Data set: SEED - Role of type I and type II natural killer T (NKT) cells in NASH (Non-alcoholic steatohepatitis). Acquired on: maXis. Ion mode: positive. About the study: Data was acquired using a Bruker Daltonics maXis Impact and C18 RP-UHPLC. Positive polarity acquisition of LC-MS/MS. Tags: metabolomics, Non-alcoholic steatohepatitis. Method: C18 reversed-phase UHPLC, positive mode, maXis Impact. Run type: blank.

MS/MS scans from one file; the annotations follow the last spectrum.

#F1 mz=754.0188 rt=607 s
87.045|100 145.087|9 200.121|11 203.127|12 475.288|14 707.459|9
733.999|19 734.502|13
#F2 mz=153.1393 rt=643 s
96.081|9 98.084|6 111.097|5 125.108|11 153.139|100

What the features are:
F1 (754.0188): Assigned ions: 145.087 C5H10FN4+, 87.045 C4H7O2+. Formula C23H19BrF3N7O14 ([M+H]+), rings plus double bonds: 16. No structure assigned.
F2 (153.1393): Fragments: 125.108 C7H13N2+, 96.081 C6H10N+. Ion formula C9H17N2+; adduct and structure open. Likely class: Azepanes. Confidence 1.00.
